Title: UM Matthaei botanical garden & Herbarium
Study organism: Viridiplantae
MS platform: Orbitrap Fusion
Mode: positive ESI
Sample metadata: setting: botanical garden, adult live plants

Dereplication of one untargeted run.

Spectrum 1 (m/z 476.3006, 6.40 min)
71.0498, 13.18 = C4H7O+; 81.0705, 11.09 = C6H9+; 95.0859, 3.34;
113.0964, 13.94 = C7H13O+; 121.1012, 2.95; 133.1010, 2.70;
137.0597, 81.15 = C8H9O2+; 149.0959, 7.58 = C10H13O+; 154.0864, 10.03 = C8H12NO2+;
159.1168, 2.64; 163.1116, 2.78; 176.1071, 4.56 = C11H14NO+;
194.1170, 2.59; 232.1333, 39.97 = C14H18NO2+; 245.1904, 2.65;
255.1754, 3.06; 263.1634, 2.81; 263.2000, 2.80;
273.1849, 16.78 = C18H25O2+; 291.1955, 18.64 = C18H27O3+; 305.2111, 100.00 = C19H29O3+;
306.2189, 31.20 = C19H30O3+•; 323.2214, 4.09 = C19H31O4+; 329.1743, 19.92 = C20H25O4+;
346.2010, 50.83 = C20H28NO4+; 379.2267, 13.68 = C25H31O3+; 391.2271, 2.91;
397.2387, 3.12; 400.2494, 4.21 = C24H34NO4+; 409.2374, 16.61 = C26H33O4+;
411.2527, 9.94 = C26H35O4+; 426.2637, 42.36 = C26H36NO4+; 427.2477, 10.61 = C26H35O5+;
441.2636, 7.64 = C27H37O5+; 458.2907, 16.96 = C27H40NO5+; 476.3010, 31.08 = precursor
Result: Composition C27H42NO6+; not identified further. Confidence 1.00.

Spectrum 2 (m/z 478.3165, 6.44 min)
55.0550, 2.19; 83.0861, 13.37 = C6H11+; 95.0496, 1.05;
111.0807, 1.17; 115.1120, 13.49 = C7H15O+; 125.0964, 1.25;
137.0597, 10.24 = C8H9O2+; 141.1274, 1.04; 149.0963, 1.66;
161.0594, 1.57; 163.1123, 1.26; 189.1120, 1.04;
223.1329, 7.80 = C13H19O3+; 257.1545, 1.36; 257.1893, 1.02;
275.2007, 7.62 = C18H27O2+; 285.1484, 3.28; 289.1437, 1.05;
293.2110, 100.00 = C18H29O3+; 299.1640, 1.16; 303.1590, 17.09 = C18H23O4+;
306.2791, 1.60; 307.2273, 1.02; 315.1588, 1.91;
317.1752, 1.89; 411.2524, 7.06 = C26H35O4+; 429.2636, 5.15 = C26H37O5+;
443.2795, 6.85 = C27H39O5+; 461.2896, 9.69 = C27H41O6+; 478.3165, 40.23 = precursor
Result: Tentative composition C27H44NO6+. Confidence 0.77.

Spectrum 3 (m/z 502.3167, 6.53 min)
71.0498, 12.38 = C4H7O+; 81.0705, 17.14 = C6H9+; 93.0701, 2.57;
95.0857, 2.64; 107.0854, 2.27; 109.0652, 26.07 = C7H9O+;
113.0964, 11.28 = C7H13O+; 119.0855, 4.18 = C9H11+; 123.0803, 2.30;
125.0962, 2.50; 131.0854, 2.46; 133.1014, 7.23 = C10H13+;
135.0803, 2.73; 137.0599, 11.30 = C8H9O2+; 147.1166, 2.78;
151.1118, 5.83 = C10H15O+; 157.1010, 2.73; 159.1166, 2.42;
161.0961, 7.39 = C11H13O+; 163.1120, 5.61 = C11H15O+; 171.1162, 3.11;
173.1327, 4.51 = C13H17+; 175.1118, 6.86 = C12H15O+; 179.1068, 4.03 = C11H15O2+;
189.1277, 4.84 = C13H17O+; 207.1377, 3.00; 217.1220, 2.45;
281.1895, 3.11; 299.2009, 13.85 = C20H27O2+; 311.1647, 3.70;
317.2112, 100.00 = C20H29O3+; 329.1748, 6.78 = C20H25O4+; 435.2516, 3.39;
453.2649, 5.10 = C28H37O5+; 467.2795, 3.63; 502.3167, 51.86 = precursor
Result: Composition C29H44NO6+; not identified further. Confidence 0.94.

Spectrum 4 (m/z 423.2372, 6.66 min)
69.0343, 12.45 = C4H5O+; 79.0550, 4.01 = C6H7+; 81.0704, 5.14 = C6H9+;
82.8856, 3.46; 83.0858, 5.80 = C6H11+; 85.0653, 8.34 = C5H9O+;
93.0705, 5.04 = C7H9+; 95.0858, 9.45 = C7H11+; 99.0809, 11.69 = C6H11O+;
105.0701, 4.87 = C8H9+; 107.0858, 9.44 = C8H11+; 109.1016, 4.48 = C8H13+;
111.0802, 4.44 = C7H11O+; 119.0857, 4.74 = C9H11+; 121.1012, 7.71 = C9H13+;
125.0596, 8.29 = C7H9O2+; 125.0963, 100.00 = C8H13O+; 133.1010, 6.23 = C10H13+;
135.1168, 5.18 = C10H15+; 137.0963, 4.62 = C9H13O+; 139.0745, 3.94;
139.1121, 3.26; 145.1001, 3.62; 147.1170, 9.45 = C11H15+;
151.0757, 4.22 = C9H11O2+; 161.1325, 8.73 = C12H17+; 171.1163, 3.25;
173.1324, 3.00; 187.1486, 3.58; 189.1646, 3.70;
207.1374, 5.37 = C13H19O2+; 213.1648, 4.79 = C16H21+; 273.2220, 3.80;
301.2151, 5.22; 405.2280, 8.32 = C23H33O6+; 423.2376, 9.62 = precursor
Result: Tentative composition C23H35O7+. Confidence 0.65.

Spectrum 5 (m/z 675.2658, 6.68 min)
54.0791, 0.87; 105.9389, 1.02; 156.9475, 1.38;
242.2035, 1.15; 401.3163, 1.38; 497.1868, 1.60;
556.1909, 1.28; 557.2007, 1.70; 611.0254, 2.31;
643.2408, 7.56 = C33H38F2N2O7P+; 644.2480, 13.64 = C33H39F2N2O7P+•; 645.2473, 1.47;
657.2527, 11.23 = C34H40F2N2O7P+; 675.2663, 100.00 = precursor
Result: Level 4: C34H41F2N2O8P | [M+H]+.

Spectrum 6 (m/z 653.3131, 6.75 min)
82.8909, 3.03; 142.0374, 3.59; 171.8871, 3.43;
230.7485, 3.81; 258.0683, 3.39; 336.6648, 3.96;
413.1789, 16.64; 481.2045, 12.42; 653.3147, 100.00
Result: Unassigned.

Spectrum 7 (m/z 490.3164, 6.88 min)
71.0498, 7.28 = C4H7O+; 81.0705, 16.56 = C6H9+; 83.0863, 2.12;
107.0860, 3.26; 109.0653, 1.86; 109.1015, 1.66;
111.0808, 1.90; 113.0965, 6.98 = C7H13O+; 119.0859, 2.66;
121.1016, 2.40; 123.0810, 2.04; 125.0960, 3.45;
131.0855, 1.72; 135.0808, 3.23; 137.0597, 4.76 = C8H9O2+;
143.1072, 1.65; 145.1014, 2.58; 147.0804, 1.83;
149.0959, 4.10 = C10H13O+; 161.0598, 3.19; 163.1118, 1.99;
175.0761, 2.85; 189.0916, 2.23; 203.1274, 5.66 = C10H19O4+;
236.1500, 1.67; 237.1480, 2.23; 241.1225, 1.61;
255.1745, 2.45; 273.1847, 15.03 = C18H25O2+; 285.1483, 6.17 = C18H21O3+;
305.2111, 100.00 = C19H29O3+; 317.1746, 9.80 = C19H25O4+; 409.2371, 4.24 = C26H33O4+;
441.2641, 7.17 = C27H37O5+; 473.2900, 8.20 = C28H41O6+; 490.3155, 30.27 = precursor
Result: Tentative composition C28H44NO6+. Confidence 0.89.

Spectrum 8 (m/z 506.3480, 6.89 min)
55.0550, 2.24; 83.0862, 9.75 = C6H11+; 86.0969, 1.55;
95.0497, 1.46; 115.1121, 11.17 = C7H15O+; 135.1172, 1.48;
137.0596, 6.12 = C8H9O2+; 217.1415, 1.53; 251.1646, 6.48 = C15H23O3+;
303.2321, 9.17 = C20H31O2+; 313.1806, 1.45; 321.2425, 100.00 = C20H33O3+;
331.1904, 7.82 = C20H27O4+; 343.1892, 1.79; 363.9941, 1.26;
396.9488, 1.24; 439.2881, 3.29; 457.2940, 2.54;
457.8650, 1.33; 471.3111, 5.24 = C29H43O5+; 489.3188, 3.19;
506.3482, 33.15 = precursor
Result: Level 4: C29H48NO6+.

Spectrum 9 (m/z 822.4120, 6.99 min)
67.0549, 2.10; 81.0341, 1.77; 109.0288, 41.87 = C6H5O2+;
109.1016, 25.29 = C8H13+; 111.0444, 1.32; 127.0391, 12.21 = C6H7O3+;
127.1121, 2.47; 169.0497, 100.00 = C8H9O4+; 211.0603, 6.25 = C10H11O5+;
229.0709, 2.14; 253.1438, 9.75 = C14H21O4+; 295.1542, 25.95 = C16H23O5+;
313.1650, 1.60; 373.1850, 1.16; 415.1992, 1.51;
477.4232, 1.00; 585.1364, 1.12; 727.7347, 1.21
Result: C38H64NO18+; most likely C38H60O18 as [M+NH4]+. No structure assigned. Confidence 0.93.

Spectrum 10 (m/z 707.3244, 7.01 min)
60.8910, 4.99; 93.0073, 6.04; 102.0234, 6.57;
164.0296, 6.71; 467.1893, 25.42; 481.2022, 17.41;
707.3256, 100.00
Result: No annotation.

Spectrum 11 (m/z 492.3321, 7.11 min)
55.0551, 2.03; 83.0861, 9.83 = C6H11+; 106.9671, 1.04;
107.0860, 1.13; 113.0967, 1.61; 115.1120, 8.09 = C7H15O+;
137.0599, 3.77; 149.0594, 1.11; 161.0594, 1.70;
163.1114, 1.92; 165.1271, 1.99; 175.0750, 1.28;
189.0905, 1.57; 193.1216, 1.19; 203.1275, 2.48;
205.1227, 1.54; 219.1367, 1.09; 229.2618, 1.21;
237.1488, 5.10 = C14H21O3+; 257.1526, 1.90; 257.1902, 1.32;
275.2003, 15.48 = C18H27O2+; 285.1490, 2.98; 299.1640, 1.62;
303.1599, 2.92; 307.2267, 100.00 = C19H31O3+; 316.7355, 1.19;
317.1750, 3.29; 411.2517, 3.07; 412.4184, 1.39;
443.2808, 2.33; 475.3052, 7.34 = C28H43O6+; 492.3325, 24.16 = precursor
Result: Tentative composition C28H46NO6+. Confidence 0.89.

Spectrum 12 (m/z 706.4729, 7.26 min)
59.0500, 3.37; 71.0862, 19.37 = C5H11+; 87.0446, 30.13 = C4H7O2+;
89.0603, 21.89 = C4H9O2+; 103.0394, 100.00 = C4H7O3+; 103.0757, 3.97;
121.0650, 10.80 = C8H9O+; 131.0704, 15.34 = C6H11O3+; 133.0860, 21.58 = C6H13O3+;
135.0807, 4.54 = C9H11O+; 147.0653, 17.53 = C6H11O4+; 147.0802, 5.53 = C10H11O+;
149.0964, 2.43; 163.0969, 4.86 = C7H15O4+; 165.0911, 12.40 = C10H13O2+;
175.0965, 12.57 = C8H15O4+; 177.1122, 8.45 = C8H17O4+; 184.0737, 9.69;
191.0916, 7.35 = C8H15O5+; 191.1068, 2.90; 191.1433, 8.15 = C13H19O+;
205.1588, 4.40 = C14H21O+; 207.1232, 5.46 = C9H19O5+; 209.1177, 5.56 = C12H17O3+;
217.1591, 6.50 = C15H21O+; 219.1226, 3.48; 219.1753, 2.26;
235.1153, 9.11; 235.1694, 25.73 = C15H23O2+; 261.2211, 3.29;
279.1427, 2.70; 279.1942, 9.84; 305.2478, 15.70 = C20H33O2+;
549.2933, 2.94; 619.3691, 10.72 = C31H55O12+; 706.4763, 7.74 = precursor
Result: C36H68NO12+; most likely C36H64O12 as [M+NH4]+. No structure assigned. Class: Benzene and substituted derivatives. Confidence 1.00.
Possible structures for C36H64O12 [M+NH4]+ (probability): CCC(C)(C)c1ccc(OCCOCCOCCOCCOCCOCCOCCOCCOCCOCC(=O)O)c(C(C)(C)CC)c1 (in silico) (0.21); not listed (0.79)

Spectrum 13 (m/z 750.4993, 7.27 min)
70.0661, 2.22; 71.0862, 24.24 = C5H11+; 87.0446, 27.03 = C4H7O2+;
89.0603, 23.23 = C4H9O2+; 103.0394, 100.00 = C4H7O3+; 103.0758, 2.66;
121.0650, 8.92 = C8H9O+; 121.0862, 3.54; 131.0703, 12.13 = C6H11O3+;
133.0859, 19.62 = C6H13O3+; 135.0806, 4.89 = C9H11O+; 147.0650, 13.85 = C6H11O4+;
147.0807, 4.97 = C10H11O+; 163.0971, 3.62; 163.1111, 2.82;
165.0915, 9.19 = C10H13O2+; 175.0969, 8.90 = C8H15O4+; 177.1126, 5.72 = C8H17O4+;
191.0911, 7.09 = C8H15O5+; 191.1067, 2.64; 191.1427, 7.09 = C13H19O+;
205.1585, 4.18 = C14H21O+; 207.1233, 5.06 = C9H19O5+; 209.1177, 4.12 = C12H17O3+;
217.1592, 8.45 = C15H21O+; 219.1227, 3.54; 219.1742, 2.86;
235.1167, 7.68; 235.1689, 19.97 = C15H23O2+; 259.2057, 2.18;
261.2207, 2.23; 279.1435, 3.54; 279.1953, 4.71 = C17H27O3+;
305.2472, 18.65 = C20H33O2+; 663.3922, 5.24; 750.4960, 8.06 = precursor
Result: C38H72NO13+; most likely C38H68O13 as [M+NH4]+. No structure assigned. Class: Benzene and substituted derivatives. Confidence 0.97.
Possible structures for C38H68O13 [M+NH4]+ (probability): CCC(C)(C)c1ccc(OCCOCCOCCOCCOCCOCCOCCOCCOCCOCCOCC(=O)O)c(C(C)(C)CC)c1 (in silico) (0.15); not listed (0.85)

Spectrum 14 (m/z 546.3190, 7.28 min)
71.0863, 2.23; 81.0704, 1.27; 95.0859, 1.35;
99.0808, 2.04; 105.0702, 1.07; 107.0857, 1.01;
119.0855, 2.63; 121.1014, 1.10; 133.1013, 3.97;
147.1170, 3.45; 149.1324, 1.74; 175.1483, 8.44 = C13H19+;
177.1639, 1.34; 179.1430, 4.96 = C12H19O+; 205.1584, 1.04;
216.0632, 2.29; 231.1587, 1.11; 263.1998, 1.03;
289.2164, 9.34 = C19H29O2+; 293.2101, 1.97; 303.2687, 1.10;
319.2266, 1.33; 331.2632, 11.43 = C22H35O2+; 347.2592, 1.91;
349.2740, 10.26 = C22H37O3+; 357.2776, 1.09; 361.2731, 1.62;
369.2788, 1.66; 374.3062, 2.19; 375.2891, 2.70;
387.2896, 8.29 = C25H39O3+; 405.2999, 100.00 = C25H41O4+; 503.2766, 4.53 = C25H44O8P+
Result: Composition C27H49NO8P+; not identified further. Class: Glycerophospholipids. Confidence 0.99.

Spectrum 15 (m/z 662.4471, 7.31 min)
59.0500, 3.56; 71.0863, 20.91 = C5H11+; 87.0446, 33.64 = C4H7O2+;
89.0603, 16.93 = C4H9O2+; 103.0394, 100.00 = C4H7O3+; 121.0651, 8.90 = C8H9O+;
121.0862, 2.61; 131.0705, 19.31 = C6H11O3+; 133.0860, 19.73 = C6H13O3+;
135.0805, 4.49 = C9H11O+; 147.0653, 14.77 = C6H11O4+; 147.0803, 6.49 = C10H11O+;
149.0967, 2.73; 163.0967, 3.20; 165.0915, 12.07 = C10H13O2+;
167.1065, 2.22; 175.0967, 16.00 = C8H15O4+; 177.1125, 4.39 = C8H17O4+;
191.0914, 10.36 = C8H15O5+; 191.1070, 2.96; 191.1429, 8.39 = C13H19O+;
203.1427, 2.80; 205.1588, 3.94; 207.1228, 5.38 = C9H19O5+;
209.1172, 8.33 = C12H17O3+; 217.1579, 5.67; 219.1227, 6.82 = C10H19O5+;
235.1168, 8.77; 235.1694, 27.00 = C15H23O2+; 261.2212, 2.68;
279.1441, 2.75; 279.1951, 9.00 = C17H27O3+; 305.2473, 12.90 = C20H33O2+;
505.2677, 5.57; 575.3419, 13.89 = C29H51O11+; 662.4452, 7.06 = precursor
Result: C34H64NO11+; most likely C34H60O11 as [M+NH4]+. No structure assigned. Class: Benzene and substituted derivatives. Confidence 0.99.
Possible structures for C34H60O11 [M+NH4]+ (probability): CCC(C)(C)c1ccc(OCCOCCOCCOCCOCCOCCOCCOCCOCC(=O)O)c(C(C)(C)CC)c1 (in silico) (0.20); not listed (0.80)

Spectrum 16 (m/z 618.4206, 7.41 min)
59.0499, 3.28; 71.0862, 18.55 = C5H11+; 87.0446, 42.55 = C4H7O2+;
89.0603, 14.27 = C4H9O2+; 103.0394, 100.00 = C4H7O3+; 103.0756, 2.89;
121.0650, 13.21 = C8H9O+; 131.0704, 31.05 = C6H11O3+; 133.0860, 17.88 = C6H13O3+;
135.0807, 4.24 = C9H11O+; 147.0654, 18.37 = C6H11O4+; 147.0804, 5.26 = C10H11O+;
163.0968, 4.46 = C7H15O4+; 165.0911, 18.79 = C10H13O2+; 167.1069, 2.88;
175.0967, 26.12 = C8H15O4+; 177.0547, 4.01 = C10H9O3+; 177.1120, 4.46 = C8H17O4+;
179.1069, 4.26 = C11H15O2+; 191.0916, 10.19 = C8H15O5+; 191.1434, 9.04 = C13H19O+;
203.1433, 3.92; 207.1222, 5.01 = C9H19O5+; 209.1178, 9.03 = C12H17O3+;
217.1587, 3.71; 219.1224, 7.41 = C10H19O5+; 235.1165, 11.24;
235.1692, 32.23 = C15H23O2+; 279.1438, 3.78; 279.1953, 9.78 = C17H27O3+;
305.2474, 10.44 = C20H33O2+; 329.1963, 6.74 = C17H29O6+; 399.2744, 2.89;
461.2382, 11.55 = C22H37O10+; 531.3168, 19.96 = C27H47O10+; 618.4225, 10.85 = precursor
Result: C32H60NO10+; most likely C32H56O10 as [M+NH4]+. No structure assigned. Class: Benzene and substituted derivatives. Confidence 0.94.
Possible structures for C32H56O10 [M+NH4]+ (probability): CCC(C)(C)c1ccc(OCCOCCOCCOCCOCCOCCOCCOCC(=O)O)c(C(C)(C)CC)c1 (in silico) (0.11); not listed (0.89)

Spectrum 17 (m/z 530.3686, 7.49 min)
71.0863, 18.01 = C5H11+; 87.0446, 37.96 = C4H7O2+; 89.0602, 17.58;
103.0394, 100.00 = C4H7O3+; 121.0651, 18.01 = C8H9O+; 131.0704, 69.92 = C6H11O3+;
133.0860, 20.52; 135.0806, 10.17 = C9H11O+; 147.0658, 17.52 = C6H11O4+;
147.0809, 4.82 = C10H11O+; 149.0962, 6.83 = C10H13O+; 163.0972, 4.16 = C7H15O4+;
165.0911, 38.01 = C10H13O2+; 175.0967, 19.63 = C8H15O4+; 177.0906, 7.94 = C11H13O2+;
179.1067, 18.14 = C11H15O2+; 191.0917, 14.66 = C8H15O5+; 191.1433, 8.54 = C13H19O+;
203.1426, 6.16 = C14H19O+; 207.1239, 3.68; 209.1175, 15.69 = C12H17O3+;
221.1173, 19.30 = C13H17O3+; 223.1333, 3.92; 235.1173, 12.52 = C10H19O6+;
235.1693, 33.72 = C15H23O2+; 241.1435, 71.29 = C13H21O4+; 247.1695, 4.98 = C16H23O2+;
253.1449, 4.53; 271.1547, 5.04 = C14H23O5+; 279.1960, 9.20 = C17H27O3+;
309.1697, 18.58; 315.1804, 3.74; 327.1804, 5.27 = C17H27O6+;
373.1857, 78.22 = C18H29O8+; 443.2641, 49.90 = C23H39O8+; 530.3697, 14.98 = precursor
Result: C28H52NO8+; most likely C28H48O8 as [M+NH4]+. No structure assigned. Class: Benzene and substituted derivatives. Confidence 0.97.

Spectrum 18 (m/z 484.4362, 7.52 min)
59.0500, 1.93; 62.0608, 4.07 = C2H8NO+; 73.0291, 14.98 = C3H5O2+;
81.0705, 0.99; 102.0917, 3.19; 103.0758, 3.06;
123.1170, 5.22 = C9H15+; 129.0912, 4.65 = C7H13O2+; 283.2632, 13.95 = C18H35O2+;
300.2898, 8.86 = C18H38NO2+; 340.3211, 79.79 = C21H42NO2+; 366.3371, 1.46;
484.4363, 100.00 = precursor
Result: Composition C29H58NO4+; not identified further. Class: Fatty Acyls. Confidence 0.92.
